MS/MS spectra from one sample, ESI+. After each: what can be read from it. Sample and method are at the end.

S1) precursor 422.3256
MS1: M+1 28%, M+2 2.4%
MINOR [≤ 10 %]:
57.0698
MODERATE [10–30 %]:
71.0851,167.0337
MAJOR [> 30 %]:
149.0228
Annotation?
Ion C25H44NO4+, likely [M+NH4]+ of C25H40O4; structure open. Class: Benzene and substituted derivatives. Estimated probability 0.94. Retention 1029 s. Energy setting: 30.
Peaks:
  57.0698 = C4H9+
  71.0851 = C5H11+
  149.0228 = C8H5O3+
  167.0337 = C8H7O4+

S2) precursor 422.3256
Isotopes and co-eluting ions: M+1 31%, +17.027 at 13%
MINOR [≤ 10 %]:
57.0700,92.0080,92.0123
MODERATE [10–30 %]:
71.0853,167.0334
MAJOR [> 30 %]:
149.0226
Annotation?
Ion C25H44NO4+, likely [M+NH4]+ of C25H40O4; structure open. Class: Benzene and substituted derivatives. Estimated probability 0.93. Retention 1043 s. Energy setting: 30.
Peaks:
  57.0700 = C4H9+
  71.0853 = C5H11+
  149.0226 = C8H5O3+
  167.0334 = C8H7O4+

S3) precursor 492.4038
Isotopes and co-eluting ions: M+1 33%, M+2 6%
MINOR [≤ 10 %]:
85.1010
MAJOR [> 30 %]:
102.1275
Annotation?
Tentative composition C30H54NO4+. Estimated probability 0.81. Retention 1022 s. Energy setting: 30.
Peaks:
  85.1010 = C6H13+

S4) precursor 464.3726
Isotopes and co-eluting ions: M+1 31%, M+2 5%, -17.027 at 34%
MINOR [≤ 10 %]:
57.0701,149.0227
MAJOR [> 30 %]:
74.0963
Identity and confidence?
Tentative composition C28H50NO4+. Estimated probability 0.78. Retention 1038 s. Energy setting: 30.
Peaks:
  57.0701 = C4H9+
  74.0963 = C4H12N+
  149.0227 = C8H5O3+

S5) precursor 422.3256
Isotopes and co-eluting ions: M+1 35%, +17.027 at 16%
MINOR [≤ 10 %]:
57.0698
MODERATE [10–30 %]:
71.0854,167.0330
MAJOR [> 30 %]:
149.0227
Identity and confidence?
Ion C25H44NO4+, likely [M+NH4]+ of C25H40O4; structure open. Class: Benzene and substituted derivatives. Estimated probability 0.94. Retention 1023 s. Energy setting: 30.
Peaks:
  57.0698 = C4H9+
  71.0854 = C5H11+
  149.0227 = C8H5O3+
  167.0330 = C8H7O4+

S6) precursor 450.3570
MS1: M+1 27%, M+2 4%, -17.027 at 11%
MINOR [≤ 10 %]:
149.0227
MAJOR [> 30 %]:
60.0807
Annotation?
Composition C27H48NO4+; not identified further. Estimated probability 0.97. Retention 1027 s. Energy setting: 30.
Peaks:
  60.0807 = C3H10N+
  149.0227 = C8H5O3+

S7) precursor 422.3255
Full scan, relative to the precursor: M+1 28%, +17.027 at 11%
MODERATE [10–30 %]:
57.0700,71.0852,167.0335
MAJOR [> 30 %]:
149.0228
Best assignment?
Ion C25H44NO4+, likely [M+NH4]+ of C25H40O4; structure open. Class: Benzene and substituted derivatives. Estimated probability 0.94. Retention 1036 s. Energy setting: 30.
Peaks:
  57.0700 = C4H9+
  71.0852 = C5H11+
  149.0228 = C8H5O3+
  167.0335 = C8H7O4+

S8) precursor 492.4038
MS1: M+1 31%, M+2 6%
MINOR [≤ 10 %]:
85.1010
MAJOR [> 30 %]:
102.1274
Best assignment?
Tentative composition C30H54NO4+. Estimated probability 0.81. Retention 1040 s. Energy setting: 30.
Peaks:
  85.1010 = C6H13+

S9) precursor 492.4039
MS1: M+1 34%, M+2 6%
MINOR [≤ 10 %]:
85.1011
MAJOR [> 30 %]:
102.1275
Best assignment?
Tentative composition C30H54NO4+. Estimated probability 0.81. Retention 1047 s. Energy setting: 30.
Peaks:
  85.1011 = C6H13+

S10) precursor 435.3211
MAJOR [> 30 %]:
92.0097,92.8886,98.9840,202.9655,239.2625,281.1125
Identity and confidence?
No annotation. Retention 1037 s. Energy setting: 30.

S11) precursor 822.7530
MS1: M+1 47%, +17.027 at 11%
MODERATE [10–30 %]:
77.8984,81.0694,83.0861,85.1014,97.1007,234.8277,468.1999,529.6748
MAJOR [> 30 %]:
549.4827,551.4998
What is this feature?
Lipid: TG 48:1 (C51H96O6, [M+NH4]+). Retention 1038 s. Energy setting: 30.
Peaks:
  81.0694 = C6H9+
  83.0861 = C6H11+
  85.1014 = C6H13+
  97.1007 = C7H13+
  551.4998 = C35H67O4+

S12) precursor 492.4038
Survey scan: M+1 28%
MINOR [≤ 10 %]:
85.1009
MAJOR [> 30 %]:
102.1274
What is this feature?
Tentative composition C30H54NO4+. Estimated probability 0.81. Retention 1015 s. Energy setting: 30.
Peaks:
  85.1009 = C6H13+

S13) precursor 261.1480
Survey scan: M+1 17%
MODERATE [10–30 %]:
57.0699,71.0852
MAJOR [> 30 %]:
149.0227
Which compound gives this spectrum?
Composition C16H21O3+; not identified further. Estimated probability 1.00. Retention 1044 s. Energy setting: 30.
Peaks:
  57.0699 = C4H9+
  71.0852 = C5H11+ loss of C11H10O3
  149.0227 = C8H5O3+ loss of C8H16

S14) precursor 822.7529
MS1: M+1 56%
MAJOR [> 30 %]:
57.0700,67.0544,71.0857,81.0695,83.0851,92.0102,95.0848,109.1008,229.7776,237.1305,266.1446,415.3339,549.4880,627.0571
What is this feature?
Tentative composition C51H100NO6+. Retention 1047 s. Energy setting: 30.
Peaks:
  57.0700 = C4H9+
  67.0544 = C5H7+
  71.0857 = C5H11+
  81.0695 = C6H9+
  83.0851 = C6H11+
  95.0848 = C7H11+
  109.1008 = C8H13+
  415.3339 = C31H43+
  549.4880 = C35H65O4+

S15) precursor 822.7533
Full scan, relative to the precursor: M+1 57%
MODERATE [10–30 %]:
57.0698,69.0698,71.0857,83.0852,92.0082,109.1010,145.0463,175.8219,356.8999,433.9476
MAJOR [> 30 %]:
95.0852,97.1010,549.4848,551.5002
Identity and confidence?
triacylglycerol; TG 48:1; C51H96O6; [M+NH4]+. Retention 1020 s. Energy setting: 30.
Peaks:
  57.0698 = C4H9+
  69.0698 = C5H9+
  71.0857 = C5H11+
  83.0852 = C6H11+
  95.0852 = C7H11+
  97.1010 = C7H13+
  109.1010 = C8H13+
  549.4848 = C35H65O4+
  551.5002 = C35H67O4+

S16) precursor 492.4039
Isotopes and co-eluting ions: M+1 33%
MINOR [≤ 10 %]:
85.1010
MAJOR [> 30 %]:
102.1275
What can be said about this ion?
Tentative composition C30H54NO4+. Estimated probability 0.81. Retention 1028 s. Energy setting: 30.
Peaks:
  85.1010 = C6H13+

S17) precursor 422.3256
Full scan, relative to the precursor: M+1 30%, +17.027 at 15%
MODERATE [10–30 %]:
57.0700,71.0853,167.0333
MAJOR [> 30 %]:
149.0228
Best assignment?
Ion C25H44NO4+, likely [M+NH4]+ of C25H40O4; structure open. Class: Benzene and substituted derivatives. Estimated probability 0.93. Retention 1016 s. Energy setting: 30.
Peaks:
  57.0700 = C4H9+
  71.0853 = C5H11+
  149.0228 = C8H5O3+
  167.0333 = C8H7O4+

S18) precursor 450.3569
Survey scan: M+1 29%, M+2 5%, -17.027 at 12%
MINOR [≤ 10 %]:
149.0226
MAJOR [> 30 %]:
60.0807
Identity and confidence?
Composition C27H48NO4+; not identified further. Estimated probability 0.97. Retention 1033 s. Energy setting: 30.
Peaks:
  60.0807 = C3H10N+
  149.0226 = C8H5O3+

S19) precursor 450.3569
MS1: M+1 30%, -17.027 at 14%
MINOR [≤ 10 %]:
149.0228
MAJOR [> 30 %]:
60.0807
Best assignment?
Composition C27H48NO4+; not identified further. Estimated probability 0.97. Retention 1040 s. Energy setting: 30.
Peaks:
  60.0807 = C3H10N+
  149.0228 = C8H5O3+

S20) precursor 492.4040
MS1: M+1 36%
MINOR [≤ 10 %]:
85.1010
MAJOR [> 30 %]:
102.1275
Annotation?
Tentative composition C30H54NO4+. Estimated probability 0.81. Retention 1034 s. Energy setting: 30.
Peaks:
  85.1010 = C6H13+

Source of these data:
Organism: Mus musculus
Mass spectrometer: Thermo Q Exactive Orbitrap
Preparation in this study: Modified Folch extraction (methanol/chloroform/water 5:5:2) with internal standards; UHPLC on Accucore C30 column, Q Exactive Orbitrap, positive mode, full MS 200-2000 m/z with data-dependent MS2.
Strain: 3T3-L1
Genotype: wild type
Time: 96 h
Dose: 100 uM
Treatment: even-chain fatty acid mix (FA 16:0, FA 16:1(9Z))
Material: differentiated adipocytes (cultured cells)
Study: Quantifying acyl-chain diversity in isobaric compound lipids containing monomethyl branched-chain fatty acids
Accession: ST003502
